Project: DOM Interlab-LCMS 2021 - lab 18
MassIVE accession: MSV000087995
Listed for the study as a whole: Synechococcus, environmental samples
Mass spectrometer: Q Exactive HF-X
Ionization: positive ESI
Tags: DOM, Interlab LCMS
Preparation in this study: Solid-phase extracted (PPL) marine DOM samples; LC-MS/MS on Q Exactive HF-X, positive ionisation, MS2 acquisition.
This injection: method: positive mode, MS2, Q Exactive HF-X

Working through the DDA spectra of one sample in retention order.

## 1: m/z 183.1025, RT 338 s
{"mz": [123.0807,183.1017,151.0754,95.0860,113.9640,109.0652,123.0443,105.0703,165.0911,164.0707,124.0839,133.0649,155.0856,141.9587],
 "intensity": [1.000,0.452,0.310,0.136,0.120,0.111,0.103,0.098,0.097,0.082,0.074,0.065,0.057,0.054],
 "assignment": ["C8H11O+ (C2H4O2 lost)","C10H15O3+ (precursor)","C9H11O2+ (CH4O lost)","C7H11+ (C3H4O3 lost)","","C7H9O+ (C3H6O2 lost)","C7H7O2+ (C3H8O lost)","C8H9+ (C2H6O3 lost)","C10H13O2+ (H2O lost)","","","C9H9O+ (CH6O2 lost)","",""]}
ID: Ion formula C10H15O3+; adduct and structure open. May be an in-source fragment. Confidence 1.00.

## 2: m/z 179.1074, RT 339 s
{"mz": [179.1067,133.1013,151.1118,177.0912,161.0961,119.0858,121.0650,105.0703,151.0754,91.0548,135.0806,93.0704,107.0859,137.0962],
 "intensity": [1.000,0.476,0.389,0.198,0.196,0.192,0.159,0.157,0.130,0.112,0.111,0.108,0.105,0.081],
 "assignment": ["C11H15O2+ (precursor)","C10H13+ (CH2O2 lost)","C10H15O+ (CO lost)","","C11H13O+ (H2O lost)","C9H11+ (C2H4O2 lost)","C8H9O+ (C3H6O lost)","C8H9+ (C3H6O2 lost)","C9H11O2+ (C2H4 lost)","C7H7+ (C4H8O2 lost)","C9H11O+ (C2H4O lost)","C7H9+ (C4H6O2 lost)","C8H11+ (C3H4O2 lost)","C9H13O+ (C2H2O lost)"]}
ID: Precursor ion composition C11H15O2+; no structure assigned.

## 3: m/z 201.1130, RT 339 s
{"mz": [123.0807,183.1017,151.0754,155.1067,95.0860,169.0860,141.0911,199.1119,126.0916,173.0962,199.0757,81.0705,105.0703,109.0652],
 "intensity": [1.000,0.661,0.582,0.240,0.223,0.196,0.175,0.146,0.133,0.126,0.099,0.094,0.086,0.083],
 "assignment": ["C8H11O+ (C2H6O3 lost)","C10H15O3+ (H2O lost)","C9H11O2+ (CH6O2 lost)","C9H15O2+ (CH2O2 lost)","C7H11+","C9H13O3+ (CH4O lost)","C8H13O2+ (C2H4O2 lost)","","","","","C6H9+","C8H9+ (C2H8O4 lost)","C7H9O+ (C3H8O3 lost)"]}
ID: Ion formula C10H17O4+; adduct and structure open. Confidence 1.00.

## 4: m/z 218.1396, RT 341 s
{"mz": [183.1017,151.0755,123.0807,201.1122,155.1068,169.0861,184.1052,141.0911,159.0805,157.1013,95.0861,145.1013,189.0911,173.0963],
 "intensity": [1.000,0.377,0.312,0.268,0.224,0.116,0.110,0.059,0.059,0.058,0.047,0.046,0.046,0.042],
 "assignment": ["C10H15O3+ (H2O + NH3 lost)","C9H11O2+ (CH9NO2 lost)","C8H11O+ (C2H9NO3 lost)","C10H17O4+ (NH3 lost)","C9H15O2+ (CH5NO2 lost)","C9H13O3+ (CH7NO lost)","","C8H13O2+ (C2H7NO2 lost)","","","C7H11+","","",""]}
ID: Ion formula C10H20NO4+; adduct and structure open. Confidence 1.00.

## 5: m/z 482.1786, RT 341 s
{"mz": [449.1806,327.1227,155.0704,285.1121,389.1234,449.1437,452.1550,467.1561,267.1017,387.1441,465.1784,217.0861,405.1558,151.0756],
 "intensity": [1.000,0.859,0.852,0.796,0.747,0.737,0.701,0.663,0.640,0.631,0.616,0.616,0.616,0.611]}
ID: Unassigned.

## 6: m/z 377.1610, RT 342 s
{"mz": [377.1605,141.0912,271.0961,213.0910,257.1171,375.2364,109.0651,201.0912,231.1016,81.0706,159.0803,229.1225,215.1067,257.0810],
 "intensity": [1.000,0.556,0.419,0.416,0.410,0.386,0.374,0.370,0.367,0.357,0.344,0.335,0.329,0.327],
 "assignment": ["C20H25O7+ (precursor)","C8H13O2+","C16H15O4+","C14H13O2+","C16H17O3+","","C7H9O+","C13H13O2+","C14H15O3+","C6H9+","C11H11O+","C15H17O2+","C14H15O2+","C15H13O4+"]}
ID: Ion formula C20H25O7+; adduct and structure open. Confidence 0.99.

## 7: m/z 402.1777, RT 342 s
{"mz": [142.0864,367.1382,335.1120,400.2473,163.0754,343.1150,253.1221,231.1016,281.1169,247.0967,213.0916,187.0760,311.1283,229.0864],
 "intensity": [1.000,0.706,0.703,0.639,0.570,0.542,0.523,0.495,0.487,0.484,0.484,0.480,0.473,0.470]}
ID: Unassigned.

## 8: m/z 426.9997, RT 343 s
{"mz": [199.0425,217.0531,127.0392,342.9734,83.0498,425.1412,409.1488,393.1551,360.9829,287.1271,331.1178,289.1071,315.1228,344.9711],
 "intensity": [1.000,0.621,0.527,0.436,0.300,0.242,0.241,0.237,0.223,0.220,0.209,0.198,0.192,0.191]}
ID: Unknown.
